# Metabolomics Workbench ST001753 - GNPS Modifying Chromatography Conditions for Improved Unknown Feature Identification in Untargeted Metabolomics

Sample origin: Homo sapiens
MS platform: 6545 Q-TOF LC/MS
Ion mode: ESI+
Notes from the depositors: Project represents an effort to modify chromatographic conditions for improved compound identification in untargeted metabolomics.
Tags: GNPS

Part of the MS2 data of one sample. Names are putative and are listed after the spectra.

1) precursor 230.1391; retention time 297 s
intense [over 50%]: m/z 230.1381 [C12H16N5+ precursor]
moderate [15 to 50%]: m/z 124.0866 [C6H10N3+ (loss of C6H6N2)] 148.0862 [C8H10N3+ (loss of C4H6N2)]
faint [up to 15%]: m/z 41.0383 [C3H5+ (loss of C9H11N5)] 42.0351 57.0697 [C4H9+ (loss of C8H7N5)] 58.0659 71.0877 82.0644 [C5H8N+ (loss of C7H8N4)] 107.0573 148.1315 149.0821 [C7H9N4+ (loss of C5H7N)] 172.0803 189.1128 [C10H13N4+ (loss of C2H3N)] 228.0104
2) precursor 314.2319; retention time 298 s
intense [over 50%]: m/z 85.0282 [C4H5O2+]
faint [up to 15%]: m/z 60.0817 [C3H10N+] 81.0709 93.0696 109.1036 135.1165 [C10H15+ (loss of C7H17NO4)] 153.1306 255.1569 [C14H23O4+ (loss of C3H9N)] 314.2316 [C17H32NO4+ precursor]
3) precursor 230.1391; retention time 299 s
intense [over 50%]: m/z 230.1379 [C12H16N5+ precursor]
moderate [15 to 50%]: m/z 62.0601 124.0866 [C6H10N3+ (loss of C6H6N2)]
faint [up to 15%]: m/z 44.0497 [C2H6N+ (loss of C10H10N4)] 57.0694 [C4H9+ (loss of C8H7N5)] 58.0659 [C3H8N+ (loss of C9H8N4)] 59.0508 67.0554 82.0651 [C5H8N+ (loss of C7H8N4)] 107.0603 [C6H7N2+ (loss of C6H9N3)] 121.0753 [C7H9N2+ (loss of C5H7N3)] 128.0566 148.0857 [C8H10N3+ (loss of C4H6N2)] 149.0782 172.0741 [C9H8N4+•] 189.1142 [C10H13N4+ (loss of C2H3N)] 202.1301 213.1102
4) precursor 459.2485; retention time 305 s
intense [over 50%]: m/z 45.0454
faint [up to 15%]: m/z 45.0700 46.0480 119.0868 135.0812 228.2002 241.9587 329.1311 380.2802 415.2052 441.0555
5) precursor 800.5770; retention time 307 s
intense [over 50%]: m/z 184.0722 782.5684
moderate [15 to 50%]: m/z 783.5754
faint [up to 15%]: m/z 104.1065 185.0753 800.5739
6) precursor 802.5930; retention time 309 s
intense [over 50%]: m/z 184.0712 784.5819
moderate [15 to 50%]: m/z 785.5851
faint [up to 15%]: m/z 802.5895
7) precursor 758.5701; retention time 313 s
intense [over 50%]: m/z 184.0730 [C5H15NO4P+] 758.5676 [C42H81NO8P+ precursor]
faint [up to 15%]: m/z 45.0450 104.1058
8) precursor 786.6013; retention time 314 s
intense [over 50%]: m/z 184.0725 [C5H15NO4P+] 786.5975 [C44H85NO8P+ precursor]
faint [up to 15%]: m/z 373.3269 750.2830 768.5605 770.0917
9) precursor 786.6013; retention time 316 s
intense [over 50%]: m/z 184.0726 [C5H15NO4P+] 786.5967 [C44H85NO8P+ precursor]
faint [up to 15%]: m/z 56.0479 184.1234 185.0729
10) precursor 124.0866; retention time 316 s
intense [over 50%]: m/z 42.0346 [C2H4N+ (loss of C4H6N2)] 83.0609 [C4H7N2+ (loss of C2H3N)] 124.0866 [C6H10N3+ precursor]
faint [up to 15%]: m/z 41.0396 59.0599 66.0338 [C4H4N+ (loss of C2H6N2)] 80.0487 96.0456 106.0651 107.0613 [C6H7N2+ (loss of NH3)]
11) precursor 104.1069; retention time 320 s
intense [over 50%]: m/z 45.0345 [C2H5O+ (loss of C3H9N)] 60.0815 [C3H10N+ protonated trimethylamine]
moderate [15 to 50%]: m/z 58.0655 [C3H8N+ dimethyliminium] 104.1073 [C5H14NO+ precursor]
faint [up to 15%]: m/z 44.0502 [C2H6N+ (loss of C3H8O)] 45.0579 59.0732
12) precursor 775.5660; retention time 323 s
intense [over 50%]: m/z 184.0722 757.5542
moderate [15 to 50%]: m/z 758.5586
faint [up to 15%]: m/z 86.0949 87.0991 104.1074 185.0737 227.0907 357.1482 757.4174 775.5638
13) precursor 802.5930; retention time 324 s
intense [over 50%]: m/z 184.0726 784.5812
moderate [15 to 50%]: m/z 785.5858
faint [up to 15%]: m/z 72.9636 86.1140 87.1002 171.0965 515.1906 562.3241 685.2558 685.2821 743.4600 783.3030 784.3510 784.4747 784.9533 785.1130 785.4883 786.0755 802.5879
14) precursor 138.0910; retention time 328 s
intense [over 50%]: m/z 138.0910 [C8H12NO+ precursor]
moderate [15 to 50%]: m/z 111.0392 121.0894 [C8H11N+•]
faint [up to 15%]: m/z 41.0382 [C3H5+ (loss of C5H7NO)] 43.0174 [C2H3O+ (loss of C6H9N)] 67.0516 69.0340 [C4H5O+ (loss of C4H7N)] 69.0690 [C5H9+ (loss of C3H3NO)] 79.0542 [C6H7+ (loss of C2H5NO)] 81.0569 93.0681 94.0654 [C6H8N+ (loss of C2H4O)] 95.0446 95.0705 96.0811 [C6H10N+ (loss of C2H2O)] 97.0748 103.0550 [C8H7+ (loss of H2O + NH3)] 107.0706 110.0323 118.0633 120.0402 120.0717 121.0202 123.0659
15) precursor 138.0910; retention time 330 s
intense [over 50%]: m/z 121.0881 [C8H11N+•] 138.0917 [C8H12NO+ precursor]
faint [up to 15%]: m/z 43.0176 55.0296 56.0505 [C3H6N+ (loss of C5H6O)] 58.0731 67.0526 69.0710 77.0389 [C6H5+ (loss of C2H7NO)] 82.0384 91.0528 93.0704 [C7H9+ (loss of CH3NO)] 94.0642 [C6H8N+ (loss of C2H4O)] 95.0429 95.0698 96.0776 107.0726 110.0362 110.0982 111.0369 120.0366 120.0827 121.0140 122.0611 122.0907
16) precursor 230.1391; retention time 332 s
intense [over 50%]: m/z 230.1393 [C12H16N5+ precursor]
moderate [15 to 50%]: m/z 124.0871 [C6H10N3+ (loss of C6H6N2)]
faint [up to 15%]: m/z 42.0339 [C2H4N+ (loss of C10H12N4)] 82.0649 [C5H8N+ (loss of C7H8N4)] 104.0491 [C7H6N+ (loss of C5H10N4)] 107.0603 [C6H7N2+ (loss of C6H9N3)] 123.0917 [C7H11N2+ (loss of C5H5N3)] 147.0865 148.0845 149.0825 [C7H9N4+ (loss of C5H7N)] 189.1127 [C10H13N4+ (loss of C2H3N)] 203.0900
17) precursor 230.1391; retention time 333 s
intense [over 50%]: m/z 230.1391 [C12H16N5+ precursor]
moderate [15 to 50%]: m/z 124.0869 [C6H10N3+ (loss of C6H6N2)] 149.0816 [C7H9N4+ (loss of C5H7N)]
faint [up to 15%]: m/z 42.0343 [C2H4N+ (loss of C10H12N4)] 58.0657 [C3H8N+ (loss of C9H8N4)] 82.0647 [C5H8N+ (loss of C7H8N4)] 107.0609 [C6H7N2+ (loss of C6H9N3)] 125.0885 147.0881 147.1156 148.0846 189.1123 [C10H13N4+ (loss of C2H3N)] 210.0520
18) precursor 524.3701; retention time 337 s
intense [over 50%]: m/z 184.0722 [C5H15NO4P+]
moderate [15 to 50%]: m/z 104.1072 [C5H14NO+] 524.3721 [C26H55NO7P+ precursor]
faint [up to 15%]: m/z 45.0445 125.0002 507.3643
19) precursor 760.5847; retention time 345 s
intense [over 50%]: m/z 184.0719 [C5H15NO4P+] 760.5818 [C42H83NO8P+ precursor]
faint [up to 15%]: m/z 59.0607 97.0756 104.1071 [C5H14NO+] 113.0588 127.0631 185.0730 186.0765 534.2888 716.4654 725.5807 742.5211
20) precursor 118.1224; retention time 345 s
intense [over 50%]: m/z 44.0501 [C2H6N+ (loss of C4H10O)] 58.0657 [C3H8N+ (loss of C3H8O)] 59.0733 72.0808 [C4H10N+ (loss of C2H6O)] 100.1124 [C6H14N+ (loss of H2O)]
moderate [15 to 50%]: m/z 45.0342 [C2H5O+ (loss of C4H11N)] 74.0972 [C4H12N+ (loss of C2H4O)] 118.1230 [C6H16NO+ precursor]
faint [up to 15%]: m/z 46.0648 [C2H8N+ (loss of C4H8O)] 91.0533

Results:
1 (230.1391): The ion is C12H16N5+. (p = 0.94)
2 (314.2319): Lipid CAR 10:1 (C17H32NO4, [M]+), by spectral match. The chain is known only by its carbons and double bonds.
3 (230.1391): The ion is C12H16N5+. Class: Diazines. (p = 0.93)
4 (459.2485): Unknown.
5 (800.5770): Unassigned.
6 (802.5930): No annotation.
7 (758.5701): PC 34:2, C42H80NO8P, [M+H]+; phosphatidylcholine by its class-specific fragments.
8 (786.6013): PC 36:2, C44H84NO8P, [M+H]+; phosphatidylcholine by its class-specific fragments. Sum composition; the individual chains are not resolved.
9 (786.6013): Fragments are those of a phosphatidylcholine. Mass fits PC 36:2, C44H84NO8P, as [M+H]+. Sum composition; the individual chains are not resolved.
10 (124.0866): The ion is C6H10N3+. (p = 1.00)
11 (104.1069): [M]+ of Choline (C5H14NO); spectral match. C[N+](C)(C)CCO. Belongs to Organic nitrogen compounds / Organonitrogen compounds.
12 (775.5660): Not annotated.
13 (802.5930): Not annotated.
14 (138.0910): C8H12NO+; most likely C8H11NO as [M+H]+. No structure assigned.
Chance of each structure: 0.13 ON=C1CCC2=C1CCC2 as [M+H]+ | 0.05 N,N-Dimethylaniline N-oxide, C[N+](C)([O-])c1ccccc1 as [M+H]+ | 0.04 CC1=CC(=NO)C(C)CC1O as [M+H-H2O]+ (in silico) | 0.78 other
15 (138.0910): C8H12NO+; most likely C8H11NO as [M+H]+. No structure assigned.
Chance of each structure for C8H11NO [M+H]+: 0.18 5-oxa-1-azatricyclo[5.2.1.04,10]dec-7-ene, C1=C2COC3CCN(C1)C23 | 0.82 other
16 (230.1391): The ion is C12H16N5+. Class: Diazines. (p = 0.94)
17 (230.1391): The ion is C12H16N5+. Class: Diazines.
18 (524.3701): Level 3: LPC 18:0 | C26H54NO7P | [M+H]+. Branching and the place of the chain on the backbone are not determined.
19 (760.5847): PC 34:1, C42H82NO8P, [M+H]+; phosphatidylcholine by its class-specific fragments. Sum composition; the individual chains are not resolved.
20 (118.1224): Tentative: N,N-Diethylethanolamine (C6H15NO, [M+H]+), CCN(CC)CCO, or a close isomer.
